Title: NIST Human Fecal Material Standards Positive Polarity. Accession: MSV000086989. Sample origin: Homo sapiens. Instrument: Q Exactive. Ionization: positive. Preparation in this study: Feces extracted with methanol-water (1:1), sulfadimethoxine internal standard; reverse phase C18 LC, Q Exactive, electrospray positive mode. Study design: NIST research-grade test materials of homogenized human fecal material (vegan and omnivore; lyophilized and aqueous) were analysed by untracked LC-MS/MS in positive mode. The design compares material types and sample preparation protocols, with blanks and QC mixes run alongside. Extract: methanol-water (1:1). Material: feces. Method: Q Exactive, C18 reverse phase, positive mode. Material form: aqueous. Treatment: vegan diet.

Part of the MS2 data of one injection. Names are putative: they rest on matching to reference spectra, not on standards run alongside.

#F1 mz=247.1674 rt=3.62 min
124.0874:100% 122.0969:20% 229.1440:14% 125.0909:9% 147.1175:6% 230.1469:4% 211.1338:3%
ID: Ion formula C12H19N6+; adduct and structure open. Confidence 0.93.
Annotated peaks: 122.0969 C8H12N+; 124.0874 C6H10N3+

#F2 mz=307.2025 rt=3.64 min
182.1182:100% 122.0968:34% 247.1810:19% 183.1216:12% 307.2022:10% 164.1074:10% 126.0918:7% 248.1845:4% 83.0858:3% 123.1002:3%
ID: Best ion formula, uncertain: C17H27N2O3+. Confidence 0.51.
Annotated peaks: 122.0968 C8H12N+; 126.0918 C7H12NO+; 164.1074 C10H14NO+; 182.1182 C10H16NO2+; 247.1810 C15H23N2O+ (loss of C2H4O2); 307.2022 precursor

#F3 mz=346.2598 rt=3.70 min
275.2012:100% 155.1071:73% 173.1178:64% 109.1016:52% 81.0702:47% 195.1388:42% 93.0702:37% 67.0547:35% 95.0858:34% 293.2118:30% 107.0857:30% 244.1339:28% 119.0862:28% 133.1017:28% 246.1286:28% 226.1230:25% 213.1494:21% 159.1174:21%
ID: C18H36NO5+; most likely C18H32O5 as [M+NH4]+. No structure assigned. Likely class: Fatty Acyls. Confidence 0.96.
Annotated peaks: 67.0547 C5H7+; 81.0702 C6H9+; 93.0702 C7H9+; 95.0858 C7H11+; 107.0857 C8H11+; 109.1016 C8H13+; 119.0862 C9H11+; 133.1017 C10H13+; 155.1071 C9H15O2+; 159.1174 C12H15+; 173.1178 C9H17O3+; 213.1494 C12H21O3+; 275.2012 C18H27O2+ (loss of H9NO3); 293.2118 C18H29O3+ (loss of 2 H2O + NH3)

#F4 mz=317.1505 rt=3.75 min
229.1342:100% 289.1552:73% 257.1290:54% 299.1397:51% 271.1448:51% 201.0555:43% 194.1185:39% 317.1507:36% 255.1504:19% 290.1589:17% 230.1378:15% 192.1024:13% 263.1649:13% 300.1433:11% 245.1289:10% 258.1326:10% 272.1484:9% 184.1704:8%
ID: C17H21N2O4+; most likely C17H20N2O4 as [M+H]+. No structure assigned. Likely class: Tetrapyrroles and derivatives. Confidence 0.78.
Possible structures for C17H20N2O4 [M+H]+ (probability): CCC1=C(C)C(=O)NC1=Cc1[nH]c(C=O)c(CCC(=O)O)c1C (in silico): 0.11; CCC1=C(C)C(=Cc2[nH]c(C=O)c(CCC(=O)O)c2C)NC1=O (in silico): 0.05; other: 0.84
Annotated peaks: 192.1024 C11H14NO2+; 194.1185 C11H16NO2+; 201.0555 C12H9O3+; 229.1342 C14H17N2O+ (loss of C3H4O3); 245.1289 C14H17N2O2+ (loss of C3H4O2); 255.1504 C16H19N2O+ (loss of CH2O3); 257.1290 C15H17N2O2+ (loss of C2H4O2); 271.1448 C16H19N2O2+ (loss of CH2O2); 289.1552 C16H21N2O3+ (loss of CO); 299.1397 C17H19N2O3+ (loss of H2O); 317.1507 precursor

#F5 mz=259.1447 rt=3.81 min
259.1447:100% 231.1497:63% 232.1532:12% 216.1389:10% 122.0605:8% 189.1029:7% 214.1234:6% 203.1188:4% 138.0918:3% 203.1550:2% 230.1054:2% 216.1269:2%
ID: Ion formula C15H19N2O2+; adduct and structure open. Confidence 1.00.
Annotated peaks: 122.0605 C7H8NO+; 138.0918 C8H12NO+; 189.1029 C11H13N2O+ (loss of C4H6O); 203.1188 C12H15N2O+ (loss of C3H4O); 214.1234 C14H16NO+ (loss of CH3NO); 216.1389 C14H18NO+ (loss of HNCO); 231.1497 C14H19N2O+ (loss of CO); 259.1447 precursor

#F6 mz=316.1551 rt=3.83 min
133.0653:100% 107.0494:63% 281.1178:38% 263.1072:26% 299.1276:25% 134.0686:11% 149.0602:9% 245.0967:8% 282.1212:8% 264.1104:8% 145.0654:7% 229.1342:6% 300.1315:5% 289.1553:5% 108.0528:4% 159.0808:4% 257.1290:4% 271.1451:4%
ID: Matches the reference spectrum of Enterolactone. Formula C18H18O4, ion [M+NH4]+, structure O=C1OCC(Cc2cccc(O)c2)C1Cc1cccc(O)c1.
Annotated peaks: 107.0494 C7H7O+ (piece *Cc1cccc(O)c1); 133.0653 C9H9O+; 145.0654 C10H9O+; 149.0602 C9H9O2+; 159.0808 C11H11O+; 245.0967 C18H13O+ (loss of H9NO3); 263.1072 C18H15O2+ (loss of 2 H2O + NH3); 281.1178 C18H17O3+ (loss of H2O + NH3)

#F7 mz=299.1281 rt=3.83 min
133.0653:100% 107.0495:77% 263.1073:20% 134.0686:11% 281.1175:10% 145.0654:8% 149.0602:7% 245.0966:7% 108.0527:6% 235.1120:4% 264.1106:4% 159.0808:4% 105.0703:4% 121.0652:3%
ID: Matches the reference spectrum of Enterolactone. Formula C18H18O4, ion [M+H]+, structure O=C1OCC(Cc2cccc(O)c2)C1Cc1cccc(O)c1. Belongs to Furanoid lignans. May be an in-source fragment of F6.
Annotated peaks: 105.0703 C8H9+; 107.0495 C7H7O+ (piece *Cc1cccc(O)c1); 121.0652 C8H9O+; 133.0653 C9H9O+; 145.0654 C10H9O+; 149.0602 C9H9O2+; 159.0808 C11H11O+; 235.1120 C17H15O+ (loss of CH2O2 + H2O); 245.0966 C18H13O+ (loss of 3 H2O); 263.1073 C18H15O2+ (loss of 2 H2O); 281.1175 C18H17O3+ (loss of H2O)

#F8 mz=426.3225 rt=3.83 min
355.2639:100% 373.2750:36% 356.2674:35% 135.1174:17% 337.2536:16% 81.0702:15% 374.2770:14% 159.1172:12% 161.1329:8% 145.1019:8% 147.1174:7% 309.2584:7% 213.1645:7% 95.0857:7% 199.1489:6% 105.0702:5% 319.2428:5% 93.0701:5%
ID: [M+NH4]+ of C24H40O5: cholic acid, CC(CCC(=O)O)C1CCC2C3C(O)CC4CC(O)CCC4(C)C3CC(O)C12C, or an isomer much like it. Likely class: Steroids and steroid derivatives. Confidence 0.98.
Possible structures for C24H40O5 [M+NH4]+ (probability): cholic acid, CC(CCC(=O)O)C1CCC2C3C(O)CC4CC(O)CCC4(C)C3CC(O)C12C: 0.45; Muricholic acid, CC(CCC(=O)O)C1CCC2C3C(O)C(O)C4CC(O)CCC4(C)C3CCC12C: 0.10; CC(CCC(=O)O)C1C(O)CC2C3C(O)CC4CCCCC4(C)C3CC(O)C21C: 0.07; CC(CCC(=O)O)C1CC(O)C2C3CCC4CC(O)CCC4(C)C3C(O)CC12C: 0.05; 1,3,12-Trihydroxycholan-24-oic acid, CC(CCC(=O)O)C1CCC2C3CCC4CC(O)CC(O)C4(C)C3CC(O)C12C: 0.04; other: 0.29
Annotated peaks: 81.0702 C6H9+; 93.0701 C7H9+; 95.0857 C7H11+; 105.0702 C8H9+; 135.1174 C10H15+; 145.1019 C11H13+; 147.1174 C11H15+; 159.1172 C12H15+; 161.1329 C12H17+; 199.1489 C15H19+; 213.1645 C16H21+; 309.2584 C23H33+; 337.2536 C24H33O+ (loss of H11NO4); 355.2639 C24H35O2+ (loss of H9NO3); 373.2750 C24H37O3+ (loss of 2 H2O + NH3)

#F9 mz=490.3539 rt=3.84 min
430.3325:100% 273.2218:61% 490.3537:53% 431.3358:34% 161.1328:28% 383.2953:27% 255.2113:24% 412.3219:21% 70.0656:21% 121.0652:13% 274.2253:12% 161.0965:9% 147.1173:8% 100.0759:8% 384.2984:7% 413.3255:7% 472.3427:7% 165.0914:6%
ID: C29H48NO5+; most likely C29H47NO5 as [M+H]+. No structure assigned. Likely class: Steroids and steroid derivatives. Confidence 0.93.
Possible structures for C29H47NO5 [M+H]+ (probability): CC(=O)OC1CC(CO)CNC12OC1CC3C4CCC5CC(O)CCC5(C)C4CCC3(C)C1C2C (in silico): 0.15; CC(=O)OC1CCC2(C)C(CCC3C2CCC2(C)C3CC3OC4(NCC(CO)CC4O)C(C)C32)C1 (in silico): 0.03; other: 0.82
Annotated peaks: 70.0656 C4H8N+; 100.0759 C5H10NO+; 121.0652 C8H9O+; 147.1173 C11H15+; 161.0965 C11H13O+; 161.1328 C12H17+; 165.0914 C10H13O2+; 255.2113 C19H27+; 273.2218 C19H29O+; 383.2953 C26H39O2+; 412.3219 C27H42NO2+ (loss of C2H6O3); 430.3325 C27H44NO3+ (loss of C2H4O2); 472.3427 C29H46NO4+ (loss of H2O); 490.3537 precursor

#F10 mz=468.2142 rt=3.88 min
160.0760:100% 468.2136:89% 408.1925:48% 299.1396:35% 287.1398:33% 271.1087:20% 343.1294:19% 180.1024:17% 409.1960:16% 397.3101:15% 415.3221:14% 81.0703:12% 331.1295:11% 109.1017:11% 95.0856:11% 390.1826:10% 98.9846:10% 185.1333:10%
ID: C25H30N3O6+; most likely C25H29N3O6 as [M+H]+. No structure assigned. Confidence 0.94.
Annotated peaks: 81.0703 C6H9+; 95.0856 C7H11+; 109.1017 C8H13+; 160.0760 C10H10NO+; 180.1024 C10H14NO2+; 185.1333 C14H17+; 271.1087 C15H15N2O3+; 287.1398 C16H19N2O3+; 299.1396 C17H19N2O3+; 331.1295 C17H19N2O5+; 343.1294 C18H19N2O5+; 390.1826 C23H24N3O3+ (loss of C2H6O3); 408.1925 C23H26N3O4+ (loss of C2H4O2); 468.2136 precursor

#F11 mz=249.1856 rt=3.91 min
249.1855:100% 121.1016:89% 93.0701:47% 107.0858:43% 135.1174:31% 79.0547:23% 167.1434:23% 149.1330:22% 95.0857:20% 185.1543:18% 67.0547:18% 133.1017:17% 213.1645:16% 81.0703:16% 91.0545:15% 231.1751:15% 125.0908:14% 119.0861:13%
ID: Ion formula C16H25O2+; adduct and structure open. Confidence 1.00.
Annotated peaks: 67.0547 C5H7+; 79.0547 C6H7+; 81.0703 C6H9+; 91.0545 C7H7+; 93.0701 C7H9+; 95.0857 C7H11+; 107.0858 C8H11+; 119.0861 C9H11+; 121.1016 C9H13+; 133.1017 C10H13+; 135.1174 C10H15+; 149.1330 C11H17+; 167.1434 C11H19O+ (loss of C5H6O); 185.1543 C11H21O2+ (loss of C5H4); 213.1645 C16H21+ (loss of 2 H2O); 231.1751 C16H23O+ (loss of H2O); 249.1855 precursor

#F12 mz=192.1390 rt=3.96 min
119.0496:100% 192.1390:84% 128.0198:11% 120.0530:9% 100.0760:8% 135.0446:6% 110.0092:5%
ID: Ion formula C12H18NO+; adduct and structure open. Likely class: Benzene and substituted derivatives. Confidence 1.00.
Annotated peaks: 100.0760 C5H10NO+ (loss of C7H8); 119.0496 C8H7O+ (loss of C4H11N); 192.1390 precursor

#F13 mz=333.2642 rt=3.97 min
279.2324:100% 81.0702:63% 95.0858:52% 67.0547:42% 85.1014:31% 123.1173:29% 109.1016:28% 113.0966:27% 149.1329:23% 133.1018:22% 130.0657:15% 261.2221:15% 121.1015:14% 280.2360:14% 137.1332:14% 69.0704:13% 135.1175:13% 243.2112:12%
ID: C18H37O5+; most likely C18H36O5 as [M+H]+. No structure assigned. Confidence 0.98.
Possible structures for C18H36O5 [M+H]+ (probability): CCCCCC(O)C(O)CC(O)CCCCCCCCC(=O)O (in silico): 0.05; 9,10,13-trihydroxystearic acid, CCCCCC(O)CCC(O)C(O)CCCCCCCC(=O)O: 0.04; 9,12,13-trihydroxyoctadecanoic acid, CCCCCC(O)C(O)CCC(O)CCCCCCCC(=O)O (in silico): 0.03; other: 0.88
Annotated peaks: 67.0547 C5H7+; 69.0704 C5H9+; 81.0702 C6H9+; 85.1014 C6H13+; 95.0858 C7H11+; 109.1016 C8H13+; 113.0966 C7H13O+; 121.1015 C9H13+; 123.1173 C9H15+; 133.1018 C10H13+; 135.1175 C10H15+; 137.1332 C10H17+; 149.1329 C11H17+; 243.2112 C18H27+ (loss of H10O5); 261.2221 C18H29O+ (loss of H8O4); 279.2324 C18H31O2+ (loss of 3 H2O)

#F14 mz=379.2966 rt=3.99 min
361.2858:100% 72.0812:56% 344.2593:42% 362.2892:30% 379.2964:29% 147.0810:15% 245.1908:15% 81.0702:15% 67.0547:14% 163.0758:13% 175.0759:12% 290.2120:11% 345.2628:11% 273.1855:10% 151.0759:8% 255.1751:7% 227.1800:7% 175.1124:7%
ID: C22H39N2O3+; most likely C22H38N2O3 as [M+H]+. No structure assigned. Confidence 0.89.
Annotated peaks: 67.0547 C5H7+; 72.0812 C4H10N+; 81.0702 C6H9+; 147.0810 C10H11O+; 151.0759 C9H11O2+; 163.0758 C10H11O2+; 175.0759 C11H11O2+; 175.1124 C12H15O+; 245.1908 C17H25O+; 290.2120 C18H28NO2+ (loss of C4H11NO); 344.2593 C22H34NO2+ (loss of H2O + NH3); 361.2858 C22H37N2O2+ (loss of H2O); 379.2964 precursor

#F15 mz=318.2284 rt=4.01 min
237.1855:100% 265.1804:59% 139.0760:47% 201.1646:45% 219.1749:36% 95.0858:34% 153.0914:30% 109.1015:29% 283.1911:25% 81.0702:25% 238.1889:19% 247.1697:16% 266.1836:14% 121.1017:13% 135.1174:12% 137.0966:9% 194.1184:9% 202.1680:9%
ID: Ion formula C16H32NO5+; adduct and structure open. Confidence 1.00.
Annotated peaks: 81.0702 C6H9+; 95.0858 C7H11+; 109.1015 C8H13+; 121.1017 C9H13+; 135.1174 C10H15+; 137.0966 C9H13O+; 139.0760 C8H11O2+; 153.0914 C9H13O2+; 201.1646 C15H21+; 219.1749 C15H23O+ (loss of CH9NO4); 237.1855 C15H25O2+ (loss of CH7NO3); 247.1697 C16H23O2+ (loss of H9NO3); 265.1804 C16H25O3+ (loss of 2 H2O + NH3); 283.1911 C16H27O4+ (loss of H2O + NH3)

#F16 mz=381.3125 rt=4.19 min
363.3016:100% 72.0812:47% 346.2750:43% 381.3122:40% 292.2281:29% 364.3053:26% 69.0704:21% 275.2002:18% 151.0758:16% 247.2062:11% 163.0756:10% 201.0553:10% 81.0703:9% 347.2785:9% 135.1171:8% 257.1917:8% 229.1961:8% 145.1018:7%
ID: C22H41N2O3+; most likely C22H40N2O3 as [M+H]+. No structure assigned. Confidence 0.93.
Annotated peaks: 69.0704 C5H9+; 72.0812 C4H10N+; 81.0703 C6H9+; 135.1171 C10H15+; 145.1018 C11H13+; 151.0758 C9H11O2+; 163.0756 C10H11O2+; 247.2062 C17H27O+; 292.2281 C18H30NO2+ (loss of C4H11NO); 346.2750 C22H36NO2+ (loss of H2O + NH3); 363.3016 C22H39N2O2+ (loss of H2O); 381.3122 precursor

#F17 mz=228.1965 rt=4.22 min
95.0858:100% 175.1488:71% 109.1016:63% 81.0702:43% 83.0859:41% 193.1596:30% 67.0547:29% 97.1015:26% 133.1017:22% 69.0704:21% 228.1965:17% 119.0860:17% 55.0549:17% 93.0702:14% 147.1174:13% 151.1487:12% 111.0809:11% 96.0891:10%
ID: Ion formula C13H26NO2+; adduct and structure open. Likely class: Fatty Acyls. Confidence 1.00.
Annotated peaks: 55.0549 C4H7+; 67.0547 C5H7+; 69.0704 C5H9+; 81.0702 C6H9+; 83.0859 C6H11+; 93.0702 C7H9+; 95.0858 C7H11+; 97.1015 C7H13+; 109.1016 C8H13+; 111.0809 C7H11O+; 119.0860 C9H11+; 133.1017 C10H13+ (loss of C3H13NO2); 147.1174 C11H15+ (loss of C2H11NO2); 151.1487 C11H19+ (loss of C2H7NO2); 175.1488 C13H19+ (loss of 2 H2O + NH3); 193.1596 C13H21O+ (loss of H2O + NH3); 228.1965 precursor

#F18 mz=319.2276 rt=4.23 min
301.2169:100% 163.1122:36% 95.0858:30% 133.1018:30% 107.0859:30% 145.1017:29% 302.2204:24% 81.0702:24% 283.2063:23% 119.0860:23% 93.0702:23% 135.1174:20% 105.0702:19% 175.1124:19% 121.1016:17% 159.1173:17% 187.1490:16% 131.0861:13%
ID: Ion formula C20H31O3+; adduct and structure open. Confidence 1.00.
Annotated peaks: 81.0702 C6H9+; 93.0702 C7H9+; 95.0858 C7H11+; 105.0702 C8H9+; 107.0859 C8H11+; 119.0860 C9H11+; 121.1016 C9H13+; 131.0861 C10H11+; 133.1018 C10H13+; 135.1174 C10H15+; 145.1017 C11H13+; 159.1173 C12H15+; 163.1122 C11H15O+; 175.1124 C12H15O+; 187.1490 C14H19+; 283.2063 C20H27O+ (loss of 2 H2O); 301.2169 C20H29O2+ (loss of H2O)

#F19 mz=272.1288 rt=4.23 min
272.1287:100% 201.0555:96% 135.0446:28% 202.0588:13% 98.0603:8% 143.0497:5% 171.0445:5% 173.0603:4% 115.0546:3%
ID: Neutral formula C16H17NO3 ([M+H]+); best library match Piperyline, SMILES O=C(C=CC=Cc1ccc2c(c1)OCO2)N1CCCC1. Belongs to Organoheterocyclic compounds > Benzodioxoles.
Annotated peaks: 98.0603 C5H8NO+ (piece *C(=O)N1CCCC1); 115.0546 C9H7+; 135.0446 C8H7O2+; 143.0497 C10H7O+; 171.0445 C11H7O2+; 173.0603 C11H9O2+ (piece *C=CC=Cc1ccc2c(c1)OCO2); 201.0555 C12H9O3+ (piece *C(=O)C=CC=Cc1ccc2c(c1)OCO2); 272.1287 precursor

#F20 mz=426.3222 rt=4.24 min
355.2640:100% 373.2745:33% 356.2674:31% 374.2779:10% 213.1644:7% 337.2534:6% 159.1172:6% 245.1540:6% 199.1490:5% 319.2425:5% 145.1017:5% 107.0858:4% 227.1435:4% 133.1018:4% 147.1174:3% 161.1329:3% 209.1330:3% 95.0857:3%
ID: Neutral formula C24H40O5 ([M+NH4]+); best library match cholic acid, SMILES CC(CCC(=O)O)C1CCC2C3C(O)CC4CC(O)CCC4(C)C3CC(O)C12C.
Annotated peaks: 95.0857 C7H11+; 107.0858 C8H11+; 133.1018 C10H13+; 145.1017 C11H13+; 147.1174 C11H15+; 159.1172 C12H15+; 161.1329 C12H17+; 199.1490 C15H19+; 209.1330 C16H17+; 213.1644 C16H21+; 227.1435 C16H19O+; 337.2534 C24H33O+ (loss of H11NO4); 355.2640 C24H35O2+ (loss of H9NO3); 373.2745 C24H37O3+ (loss of 2 H2O + NH3)
